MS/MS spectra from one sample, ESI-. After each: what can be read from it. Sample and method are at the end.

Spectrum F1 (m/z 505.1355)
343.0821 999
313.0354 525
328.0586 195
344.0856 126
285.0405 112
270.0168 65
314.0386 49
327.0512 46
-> Ion C24H25O12-, likely [M-H]- of C24H26O12; structure open. Confidence 0.99. Energy setting: 27.5.
Fragment ions: 343.0821 = C18H15O7-; 328.0586 = C17H12O7-•; 327.0512 = C17H11O7-; 313.0354 = C16H9O7-; 285.0405 = C15H9O6-

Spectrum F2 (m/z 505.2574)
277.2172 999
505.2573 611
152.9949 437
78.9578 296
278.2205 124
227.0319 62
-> Level 3: LPG 18:3 | C24H43O9P | [M-H]-. The chain is known only by its carbons and double bonds. Energy setting: 27.5.
Fragment ions: 505.2573 = C24H42O9P- precursor; 277.2172 = C18H29O2-; 227.0319 = C6H12O7P-; 152.9949 = C3H6O5P-

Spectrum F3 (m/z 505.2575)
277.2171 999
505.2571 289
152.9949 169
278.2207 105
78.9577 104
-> Level 3: LPG 18:3 | C24H43O9P | [M-H]-. The chain is known only by its carbons and double bonds. Energy setting: 27.5.
Fragment ions: 505.2571 = C24H42O9P- precursor; 277.2171 = C18H29O2-; 152.9949 = C3H6O5P-

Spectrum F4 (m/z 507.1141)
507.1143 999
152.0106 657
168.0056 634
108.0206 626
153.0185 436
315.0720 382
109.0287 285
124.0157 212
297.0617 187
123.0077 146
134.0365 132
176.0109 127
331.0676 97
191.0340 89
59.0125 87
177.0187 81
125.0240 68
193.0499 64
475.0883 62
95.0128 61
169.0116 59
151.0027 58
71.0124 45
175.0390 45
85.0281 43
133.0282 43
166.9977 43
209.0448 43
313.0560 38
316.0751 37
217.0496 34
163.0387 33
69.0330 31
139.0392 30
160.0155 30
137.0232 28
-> Ion C23H23O13-, likely [M-H]- of C23H24O13; structure open. Confidence 0.99. Energy setting: 27.5.
Fragment ions: 507.1143 = C23H23O13- precursor; 475.0883 = C22H19O12- (CH4O lost); 331.0676 = C13H15O10-; 315.0720 = C13H15O9-; 313.0560 = C13H13O9-; 297.0617 = C13H13O8-; 217.0496 = C12H9O4-; 209.0448 = C10H9O5-; 193.0499 = C10H9O4-; 191.0340 = C10H7O4-; 177.0187 = C9H5O4-; 168.0056 = C7H4O5-•; 153.0185 = C7H5O4-; 152.0106 = C7H4O4-•; 139.0392 = C7H7O3-; 134.0365 = C8H6O2-•; 125.0240 = C6H5O3-; 124.0157 = C6H4O3-•; 109.0287 = C6H5O2-

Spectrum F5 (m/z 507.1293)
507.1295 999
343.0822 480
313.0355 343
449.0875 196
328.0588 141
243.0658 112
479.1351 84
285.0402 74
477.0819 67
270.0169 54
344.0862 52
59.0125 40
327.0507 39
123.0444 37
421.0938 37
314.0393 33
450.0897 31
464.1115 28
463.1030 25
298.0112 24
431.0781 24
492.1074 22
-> Ion C27H23O10-, likely [M-H]- of C27H24O10; structure open. Confidence 0.99. Energy setting: 27.5.
Fragment ions: 507.1295 = C27H23O10- precursor; 479.1351 = C26H23O9- (CO lost); 477.0819 = C25H17O10- (C2H6 lost); 463.1030 = C25H19O9- (C2H4O lost); 449.0875 = C24H17O9- (C3H6O lost); 431.0781 = C24H15O8- (C3H8O2 lost); 421.0938 = C23H17O8- (C4H6O2 lost); 343.0822 = C18H15O7-; 328.0588 = C17H12O7-•; 327.0507 = C17H11O7-; 313.0355 = C16H9O7-; 285.0402 = C15H9O6-; 243.0658 = C14H11O4-; 123.0444 = C7H7O2-

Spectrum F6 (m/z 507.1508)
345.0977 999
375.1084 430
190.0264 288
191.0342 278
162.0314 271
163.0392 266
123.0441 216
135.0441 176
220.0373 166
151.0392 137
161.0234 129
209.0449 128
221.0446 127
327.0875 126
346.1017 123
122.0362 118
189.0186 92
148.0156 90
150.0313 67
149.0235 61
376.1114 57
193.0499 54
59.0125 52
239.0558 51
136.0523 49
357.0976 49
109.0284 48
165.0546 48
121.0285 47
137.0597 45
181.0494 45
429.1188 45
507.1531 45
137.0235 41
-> Ion C24H27O12-, likely [M-H]- of C24H28O12; structure open. Confidence 0.98. Energy setting: 27.5.
Fragment ions: 507.1531 = C24H27O12- precursor; 429.1188 = C22H21O9- (C2H6O3 lost); 375.1084 = C19H19O8-; 357.0976 = C19H17O7-; 345.0977 = C18H17O7-; 327.0875 = C18H15O6-; 239.0558 = C11H11O6-; 221.0446 = C11H9O5-; 220.0373 = C11H8O5-•; 209.0449 = C10H9O5-; 193.0499 = C10H9O4-; 191.0342 = C10H7O4-; 190.0264 = C10H6O4-•; 163.0392 = C9H7O3-; 162.0314 = C9H6O3-•; 161.0234 = C9H5O3-; 151.0392 = C8H7O3-; 149.0235 = C8H5O3-; 137.0235 = C7H5O3-; 135.0441 = C8H7O2-; 123.0441 = C7H7O2-; 121.0285 = C7H5O2-

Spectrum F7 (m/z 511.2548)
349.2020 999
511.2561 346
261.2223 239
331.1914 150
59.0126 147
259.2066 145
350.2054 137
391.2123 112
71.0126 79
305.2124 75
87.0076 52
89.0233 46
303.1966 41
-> Ion C26H39O10-, likely [M-H]- of C26H40O10; structure open. Confidence 0.95. Energy setting: 27.5.
Fragment ions: 511.2561 = C26H39O10- precursor; 391.2123 = C22H31O6-; 349.2020 = C20H29O5-; 331.1914 = C20H27O4-; 305.2124 = C19H29O3-; 303.1966 = C19H27O3-; 261.2223 = C18H29O-; 259.2066 = C18H27O-

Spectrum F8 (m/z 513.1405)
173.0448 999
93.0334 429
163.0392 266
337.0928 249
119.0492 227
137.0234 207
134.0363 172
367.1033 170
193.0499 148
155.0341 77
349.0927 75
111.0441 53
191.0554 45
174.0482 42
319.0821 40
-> Ion C26H25O11-, likely [M-H]- of C26H26O11; structure open. Class: Organooxygen compounds. Confidence 1.00. Energy setting: 27.5.
Fragment ions: 367.1033 = C17H19O9-; 349.0927 = C17H17O8-; 337.0928 = C16H17O8-; 319.0821 = C16H15O7-; 193.0499 = C10H9O4-; 191.0554 = C7H11O6-; 173.0448 = C7H9O5-; 163.0392 = C9H7O3-; 155.0341 = C7H7O4-; 137.0234 = C7H5O3-; 134.0363 = C8H6O2-•; 111.0441 = C6H7O2-

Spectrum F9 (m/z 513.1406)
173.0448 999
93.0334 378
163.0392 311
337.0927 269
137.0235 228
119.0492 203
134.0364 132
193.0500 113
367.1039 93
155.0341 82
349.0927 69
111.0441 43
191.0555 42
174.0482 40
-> Ion C26H25O11-, likely [M-H]- of C26H26O11; structure open. Class: Organooxygen compounds. Confidence 1.00. Energy setting: 27.5.
Fragment ions: 367.1039 = C17H19O9-; 349.0927 = C17H17O8-; 337.0927 = C16H17O8-; 193.0500 = C10H9O4-; 191.0555 = C7H11O6-; 173.0448 = C7H9O5-; 163.0392 = C9H7O3-; 155.0341 = C7H7O4-; 137.0235 = C7H5O3-; 134.0364 = C8H6O2-•; 119.0492 = C8H7O-

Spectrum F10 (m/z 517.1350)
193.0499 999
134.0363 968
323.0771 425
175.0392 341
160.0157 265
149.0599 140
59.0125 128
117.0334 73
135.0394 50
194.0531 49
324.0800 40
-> The ion is C25H25O12-. Confidence 0.96. Energy setting: 27.5.
Fragment ions: 323.0771 = C15H15O8-; 193.0499 = C10H9O4-; 175.0392 = C10H7O3-; 149.0599 = C9H9O2-; 134.0363 = C8H6O2-•

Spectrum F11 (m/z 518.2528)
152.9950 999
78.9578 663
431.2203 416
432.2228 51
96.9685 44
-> Lipid LPS 18:3 (C24H42NO9P, [M-H]-); chains and positions are not fixed. Confidence 0.93. Energy setting: 27.5.
Fragment ions: 431.2203 = C21H36O7P- (C3H5NO2 lost); 152.9950 = C3H6O5P-

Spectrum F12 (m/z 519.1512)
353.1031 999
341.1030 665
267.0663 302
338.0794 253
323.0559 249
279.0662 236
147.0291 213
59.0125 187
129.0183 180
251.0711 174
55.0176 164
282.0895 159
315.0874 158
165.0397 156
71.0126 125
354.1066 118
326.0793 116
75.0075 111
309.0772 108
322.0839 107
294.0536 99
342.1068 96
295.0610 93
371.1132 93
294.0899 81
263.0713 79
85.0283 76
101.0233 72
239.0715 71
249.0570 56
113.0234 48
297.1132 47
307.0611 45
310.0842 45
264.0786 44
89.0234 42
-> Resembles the [M-H]- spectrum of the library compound (COc1cc(C2Oc3c(OC)cc(C=CC(=O)OC4CC(O)(C(=O)O)CC(O)C4O)cc3C2CO)ccc1O, m/z 545.1664); the precursor differs by -C2H2. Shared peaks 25, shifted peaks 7. Likely C25H28O12, observed as [M-H]-. Suggests C2H2 fewer. Treat the relationship as a lead only. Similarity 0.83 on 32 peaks. Energy setting: 27.5.
Fragment ions: 371.1132 = C20H19O7-; 353.1031 = C20H17O6-; 341.1030 = C19H17O6-; 338.0794 = C19H14O6-•; 326.0793 = C18H14O6-•; 323.0559 = C18H11O6-; 322.0839 = C19H14O5-•; 315.0874 = C17H15O6-; 309.0772 = C18H13O5-; 307.0611 = C18H11O5-; 297.1132 = C18H17O4-; 295.0610 = C17H11O5-; 282.0895 = C17H14O4-•; 279.0662 = C17H11O4-; 267.0663 = C16H11O4-; 263.0713 = C17H11O3-; 251.0711 = C16H11O3-; 239.0715 = C15H11O3-; 165.0397 = C5H9O6-; 147.0291 = C5H7O5-; 129.0183 = C5H5O4-

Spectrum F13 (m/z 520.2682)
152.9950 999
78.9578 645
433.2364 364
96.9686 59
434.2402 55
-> Ion C24H43NO9P-, likely [M-H]- of C24H44NO9P; structure open. Class: Glycerophospholipids. Confidence 1.00. Energy setting: 27.5.
Fragment ions: 433.2364 = C21H38O7P- (C3H5NO2 lost); 152.9950 = C3H6O5P-

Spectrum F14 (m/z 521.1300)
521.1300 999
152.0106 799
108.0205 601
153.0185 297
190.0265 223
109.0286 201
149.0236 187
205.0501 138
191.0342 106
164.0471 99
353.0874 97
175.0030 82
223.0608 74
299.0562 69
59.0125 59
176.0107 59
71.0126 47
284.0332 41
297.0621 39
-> Ion C24H25O13-, likely [M-H]- of C24H26O13; structure open. Class: Organooxygen compounds. Confidence 0.99. Energy setting: 27.5.
Fragment ions: 521.1300 = C24H25O13- precursor; 353.0874 = C16H17O9-; 299.0562 = C16H11O6-; 297.0621 = C13H13O8-; 223.0608 = C11H11O5-; 205.0501 = C11H9O4-; 191.0342 = C10H7O4-; 190.0265 = C10H6O4-•; 164.0471 = C9H8O3-•; 153.0185 = C7H5O4-; 152.0106 = C7H4O4-•; 149.0236 = C8H5O3-; 109.0286 = C6H5O2-

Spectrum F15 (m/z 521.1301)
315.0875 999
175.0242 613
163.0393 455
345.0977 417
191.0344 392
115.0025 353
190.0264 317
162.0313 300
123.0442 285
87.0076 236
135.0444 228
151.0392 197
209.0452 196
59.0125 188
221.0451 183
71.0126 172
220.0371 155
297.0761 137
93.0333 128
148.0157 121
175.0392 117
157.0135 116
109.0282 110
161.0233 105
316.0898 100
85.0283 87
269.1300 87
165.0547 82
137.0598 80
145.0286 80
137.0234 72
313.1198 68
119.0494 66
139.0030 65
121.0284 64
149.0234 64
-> Ion C24H25O13-, likely [M-H]- of C24H26O13; structure open. Confidence 0.97. Energy setting: 27.5.
Fragment ions: 345.0977 = C18H17O7-; 315.0875 = C17H15O6-; 297.0761 = C17H13O5-; 221.0451 = C11H9O5-; 220.0371 = C11H8O5-•; 209.0452 = C10H9O5-; 191.0344 = C10H7O4-; 190.0264 = C10H6O4-•; 175.0392 = C10H7O3-; 175.0242 = C6H7O6-; 165.0547 = C9H9O3-; 163.0393 = C9H7O3-; 162.0313 = C9H6O3-•; 157.0135 = C6H5O5-; 151.0392 = C8H7O3-; 149.0234 = C8H5O3-; 145.0286 = C9H5O2-; 137.0598 = C8H9O2-; 137.0234 = C7H5O3-; 135.0444 = C8H7O2-; 123.0442 = C7H7O2-; 119.0494 = C8H7O-

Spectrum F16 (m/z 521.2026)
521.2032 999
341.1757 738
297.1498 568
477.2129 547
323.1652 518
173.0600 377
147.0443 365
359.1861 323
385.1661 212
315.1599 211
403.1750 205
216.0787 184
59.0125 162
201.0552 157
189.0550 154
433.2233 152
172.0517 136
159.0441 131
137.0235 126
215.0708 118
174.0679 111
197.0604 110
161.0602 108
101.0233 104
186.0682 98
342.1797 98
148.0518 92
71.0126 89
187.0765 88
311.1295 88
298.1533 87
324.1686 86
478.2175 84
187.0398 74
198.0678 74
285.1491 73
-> Ion C26H33O11-, likely [M-H]- of C26H34O11; structure open. Confidence 0.97. Energy setting: 27.5.
Fragment ions: 521.2032 = C26H33O11- precursor; 477.2129 = C25H33O9- (CO2 lost); 433.2233 = C24H33O7- (C2O4 lost); 403.1750 = C22H27O7-; 385.1661 = C22H25O6-; 359.1861 = C21H27O5-; 341.1757 = C21H25O4-; 323.1652 = C21H23O3-; 315.1599 = C19H23O4-; 311.1295 = C19H19O4-; 297.1498 = C19H21O3-; 285.1491 = C18H21O3-; 216.0787 = C13H12O3-•; 215.0708 = C13H11O3-; 201.0552 = C12H9O3-; 198.0678 = C13H10O2-•; 197.0604 = C13H9O2-; 189.0550 = C11H9O3-; 187.0765 = C12H11O2-; 187.0398 = C11H7O3-; 186.0682 = C12H10O2-•; 174.0679 = C11H10O2-•; 173.0600 = C11H9O2-; 161.0602 = C10H9O2-; 147.0443 = C9H7O2-; 137.0235 = C7H5O3-

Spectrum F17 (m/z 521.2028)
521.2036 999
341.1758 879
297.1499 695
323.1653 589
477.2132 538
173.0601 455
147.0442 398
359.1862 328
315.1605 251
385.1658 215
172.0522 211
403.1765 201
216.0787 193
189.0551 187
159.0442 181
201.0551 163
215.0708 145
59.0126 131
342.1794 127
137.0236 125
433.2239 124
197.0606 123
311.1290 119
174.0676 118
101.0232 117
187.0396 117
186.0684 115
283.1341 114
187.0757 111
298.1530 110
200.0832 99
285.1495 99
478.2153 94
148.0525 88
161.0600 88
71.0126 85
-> Ion C26H33O11-, likely [M-H]- of C26H34O11; structure open. Confidence 0.97. Energy setting: 27.5.
Fragment ions: 521.2036 = C26H33O11- precursor; 477.2132 = C25H33O9- (CO2 lost); 433.2239 = C24H33O7- (C2O4 lost); 403.1765 = C22H27O7-; 385.1658 = C22H25O6-; 359.1862 = C21H27O5-; 341.1758 = C21H25O4-; 323.1653 = C21H23O3-; 315.1605 = C19H23O4-; 311.1290 = C19H19O4-; 297.1499 = C19H21O3-; 285.1495 = C18H21O3-; 283.1341 = C18H19O3-; 216.0787 = C13H12O3-•; 215.0708 = C13H11O3-; 201.0551 = C12H9O3-; 197.0606 = C13H9O2-; 189.0551 = C11H9O3-; 187.0757 = C12H11O2-; 187.0396 = C11H7O3-; 186.0684 = C12H10O2-•; 174.0676 = C11H10O2-•; 173.0601 = C11H9O2-; 172.0522 = C11H8O2-•; 161.0600 = C10H9O2-; 159.0442 = C10H7O2-; 148.0525 = C9H8O2-•; 147.0442 = C9H7O2-; 137.0236 = C7H5O3-

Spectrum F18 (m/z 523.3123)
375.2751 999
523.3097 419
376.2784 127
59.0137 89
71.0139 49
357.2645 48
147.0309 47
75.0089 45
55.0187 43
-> Ion C25H47O11-, likely [M-H]- of C25H48O11; structure open. Confidence 0.96. Energy setting: 27.5.
Fragment ions: 523.3097 = C25H47O11- precursor; 375.2751 = C20H39O6-; 357.2645 = C20H37O5-; 75.0089 = C2H3O3-; 71.0139 = C3H3O2-; 59.0137 = C2H3O2-; 55.0187 = C3H3O-
